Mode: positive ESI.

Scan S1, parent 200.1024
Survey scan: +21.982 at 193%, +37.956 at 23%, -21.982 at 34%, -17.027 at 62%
57.070 55 C4H9+
70.065 999 C4H8N+
74.096 52 C4H12N+
78.914 30
83.893 29
115.086 84 C5H11N2O+ loss of C3H3NO2
155.081 46 C7H11N2O2+ loss of CH3NO
155.971 30
Interpretation: Ion C8H14N3O3+, likely [M+H]+ of C8H13N3O3; structure open. Estimated probability 0.96. Eluted at 4.5 min. CE 35.
Ranked candidates for C8H13N3O3 [M+H]+: 1-(2-formamidoacetyl)pyrrolidine-2-carboxamide, NC(=O)C1CCCN1C(=O)CNC=O: 0.42; something else: 0.58

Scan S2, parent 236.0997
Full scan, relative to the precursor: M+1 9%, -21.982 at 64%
87.044 28 C4H7O2+
150.091 61 C9H12NO+ loss of H3N2NaO2
236.100 999 precursor
Interpretation: Ion C9H15N3NaO3+, likely [M+Na]+ of C9H15N3O3; structure open. Another ion of the same compound would help confirm this. Estimated probability 0.92. Eluted at 4.3 min. CE 35.

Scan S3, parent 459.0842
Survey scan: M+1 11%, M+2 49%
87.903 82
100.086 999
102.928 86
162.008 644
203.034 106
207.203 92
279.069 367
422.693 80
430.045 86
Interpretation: Not annotated. Eluted at 4.4 min. CE 35.

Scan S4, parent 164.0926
61.014 68
82.939 75
96.055 85 C4H6N3+ loss of C3H4N2
105.044 164 C6H5N2+ loss of CH5N3
115.918 63
120.043 88 C5H4N4+•
123.066 98 C5H7N4+ loss of C2H3N
164.092 999 precursor
Interpretation: The ion is C7H10N5+. Estimated probability 1.00. Eluted at 4.3 min. CE 35.

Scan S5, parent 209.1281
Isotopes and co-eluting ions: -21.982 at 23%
97.118 74
123.091 77 C7H11N2+ loss of C4H6O2
150.091 94 C9H12NO+ loss of C2H5NO
157.147 69
163.122 274 C10H15N2+ loss of CH2O2
177.978 74
190.782 74
191.117 454 C11H15N2O+ loss of H2O
209.128 999 precursor
Interpretation: The ion is C11H17N2O2+. Estimated probability 0.98. Eluted at 4.4 min. CE 35.

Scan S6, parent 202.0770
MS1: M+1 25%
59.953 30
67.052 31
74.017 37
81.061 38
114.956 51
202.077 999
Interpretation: Unassigned. Eluted at 4.4 min. CE 35.

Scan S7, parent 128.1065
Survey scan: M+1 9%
58.065 58 C3H8N+ loss of C4H6O
70.065 999 C4H8N+ loss of C3H6O
128.106 26 precursor
Interpretation: Ion C7H14NO+, likely [M+H]+ of C7H13NO; structure open. Estimated probability 0.97. Eluted at 4.3 min. CE 35.
Ranked candidates for C7H13NO [M+H]+: 1-[(2R)-Pyrrolidin-2-yl]propan-2-one, CC(=O)CC1CCCN1: 0.20; something else: 0.80

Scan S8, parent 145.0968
55.018 344 C3H3O+ loss of C3H10N2O
60.055 555
62.929 148
72.044 156 C3H6NO+ loss of C3H7NO
72.055 599
84.120 128
86.060 577 C4H8NO+ loss of C2H5NO
87.044 999 C4H7O2+ loss of C2H6N2
87.055 750 C3H7N2O+ loss of C3H6O
87.063 856
90.055 150 C3H8NO2+ loss of C3H5N
104.070 840 C4H10NO2+ loss of C2H3N
105.003 119
114.066 275
121.966 156
122.969 190
126.962 123
129.065 518 C5H9N2O2+ loss of CH4
Interpretation: The ion is C6H13N2O2+. Estimated probability 0.99. Eluted at 4.5 min. CE 35.

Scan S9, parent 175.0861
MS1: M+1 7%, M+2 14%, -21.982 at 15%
80.022 44
81.044 999 C4H5N2+ loss of C6H6O
87.044 78
92.914 47
105.074 41
106.065 79 C7H8N+ loss of C3H3NO
107.048 82 C7H7O+ loss of C3H4N2
120.050 42
121.152 45
134.059 212 C8H8NO+ loss of C2H3N
175.086 684 precursor
Interpretation: Ion C10H11N2O+, likely [M+H]+ of C10H10N2O; structure open. Estimated probability 0.96. Eluted at 4.3 min. CE 35.

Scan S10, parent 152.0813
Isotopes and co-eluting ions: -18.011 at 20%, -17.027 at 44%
82.065 89 C5H8N+ loss of C2H2N2O
86.886 58
107.059 72 C6H7N2+ loss of CH3NO
108.080 79
124.050 183 C5H6N3O+ loss of C2H4
135.055 145 C7H7N2O+ loss of NH3
152.081 999 precursor
Interpretation: The ion is C7H10N3O+. Estimated probability 1.00. Eluted at 4.3 min. CE 35.

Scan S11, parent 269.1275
80.077 114
94.065 250 C6H8N+
118.952 97
130.065 171 C9H8N+
146.059 179 C9H8NO+
148.039 999 C8H6NO2+
158.059 114 C10H8NO+
164.079 95
176.070 371 C10H10NO2+ loss of C6H7N
269.128 512 precursor
Interpretation: The ion is C16H17N2O2+. Estimated probability 0.99. Eluted at 4.4 min. CE 35.

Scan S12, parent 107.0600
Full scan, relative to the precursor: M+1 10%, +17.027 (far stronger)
53.038 269 C4H5+ loss of C2H2N2
64.901 158
80.049 438 C5H6N+ loss of HCN
92.036 857 C5H4N2+•
92.039 187
107.060 999 precursor
Interpretation: The ion is C6H7N2+. Estimated probability 0.99. Eluted at 4.3 min. CE 35.

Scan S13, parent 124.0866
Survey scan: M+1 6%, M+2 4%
55.054 19
56.049 15
57.044 612 C2H5N2+ loss of C4H5N
67.041 49
68.049 149 C4H6N+ loss of C2H4N2
69.044 21
80.049 108 C5H6N+ loss of CH4N2
82.065 63 C5H8N+ loss of CH2N2
83.047 28
92.036 239 C5H4N2+•
93.044 223 C5H5N2+ loss of CH5N
96.055 327 C4H6N3+ loss of C2H4
107.060 725 C6H7N2+ loss of NH3
124.086 999 precursor
Interpretation: The ion is C6H10N3+. Estimated probability 1.00. Eluted at 4.3 min. CE 35.

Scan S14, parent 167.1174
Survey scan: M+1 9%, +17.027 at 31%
56.980 20
69.948 20
70.065 29 C4H8N+ loss of C5H7NO
84.959 51
102.970 22
109.075 94 C6H9N2+ loss of C3H6O
110.083 68
123.091 25 C7H11N2+ loss of C2H4O
147.091 22
149.107 248 C9H13N2+ loss of H2O
159.195 21
167.117 999 precursor
Interpretation: Ion C9H15N2O+, likely [M+H]+ of C9H14N2O; structure open. Estimated probability 0.97. Eluted at 4.3 min. CE 35.

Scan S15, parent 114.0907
60.035 178
69.070 201 C5H9+ loss of CH3NO
72.080 258 C4H10N+ loss of C2H2O
114.091 999 precursor
Interpretation: The ion is C6H12NO+. Estimated probability 0.95. Eluted at 4.4 min. CE 35.
Ranked candidates: Norleucine, CCCCC(N)C(=O)O as [M+H-H2O]+: 0.30; 1-(2,3-dimethylaziridin-1-yl)ethanone, CC(=O)N1C(C)C1C as [M+H]+: 0.04; something else: 0.66

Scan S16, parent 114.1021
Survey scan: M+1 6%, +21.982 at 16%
55.029 205 C2H3N2+ loss of C3H9N
55.054 57 C4H7+ loss of CH5N3
60.026 27
72.080 628 C4H10N+ loss of CH2N2
97.076 349 C5H9N2+ loss of NH3
114.102 999 precursor
Interpretation: Ion C5H12N3+, likely [M+H]+ of C5H11N3; structure open. Estimated probability 0.96. Eluted at 4.3 min. CE 35.
Ranked candidates for C5H11N3 [M+H]+: 2-but-3-enylguanidine, C=CCCN=C(N)N: 0.05; pyrrolidine-1-carboximidamide, N=C(N)N1CCCC1: 0.05; 4,5,6,7-tetrahydro-1H-1,3-diazepin-2-amine, NC1=NCCCCN1: 0.03; something else: 0.87

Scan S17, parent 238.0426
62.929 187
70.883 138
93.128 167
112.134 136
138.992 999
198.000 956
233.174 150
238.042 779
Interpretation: Unassigned. Eluted at 4.4 min. CE 35.

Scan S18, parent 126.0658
53.038 569 C4H5+ loss of CH3N3O
54.034 278 C3H4N+ loss of C2H4N2O
55.054 253 C4H7+ loss of CHN3O
56.049 999 C3H6N+ loss of C2H2N2O
57.033 165 C3H5O+ loss of C2H3N3
68.997 83
70.065 245 C4H8N+ loss of CN2O
71.012 581
80.049 288
81.033 409
81.044 510 C4H5N2+ loss of CH3NO
84.959 94
98.060 91
98.071 205 C4H8N3+ loss of CO
108.044 380
109.028 76
126.066 894 precursor
Interpretation: Ion C5H8N3O+, likely [M+H]+ of C5H7N3O; structure open. Estimated probability 0.99. Eluted at 4.4 min. CE 35.

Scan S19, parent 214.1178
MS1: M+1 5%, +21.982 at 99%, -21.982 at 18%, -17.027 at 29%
70.065 999 C4H8N+
72.044 20
100.039 24
115.086 327 C5H11N2O+ loss of C4H5NO2
Interpretation: Ion C9H16N3O3+, likely [M+H]+ of C9H15N3O3; structure open. Estimated probability 0.99. Eluted at 4.4 min. CE 35.
Ranked candidates for C9H15N3O3 [M+H]+: 1-(2-acetamidoacetyl)pyrrolidine-2-carboxamide, CC(=O)NCC(=O)N1CCCC1C(N)=O: 0.46; something else: 0.54

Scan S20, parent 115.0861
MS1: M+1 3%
55.054 49 C4H7+ loss of CH4N2O
70.065 999 C4H8N+ loss of CH3NO
73.064 32
115.086 44 precursor
Interpretation: The ion is C5H11N2O+. Likely class: Carboxylic acids and derivatives. Possibly formed in the source. Estimated probability 1.00. Eluted at 4.4 min. CE 35.

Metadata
Source: Homo sapiens
Acquired on: Obitrap ID-X Tribrid
Study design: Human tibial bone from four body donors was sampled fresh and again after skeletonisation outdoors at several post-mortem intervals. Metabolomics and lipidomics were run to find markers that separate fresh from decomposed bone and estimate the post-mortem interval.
Material: tibial bone
Time: 219 days post-mortem
Decomposition stage: Skeletonised
Clinical group: deceased body donor
Method: HILIC, positive ESI, metabolomics
Project: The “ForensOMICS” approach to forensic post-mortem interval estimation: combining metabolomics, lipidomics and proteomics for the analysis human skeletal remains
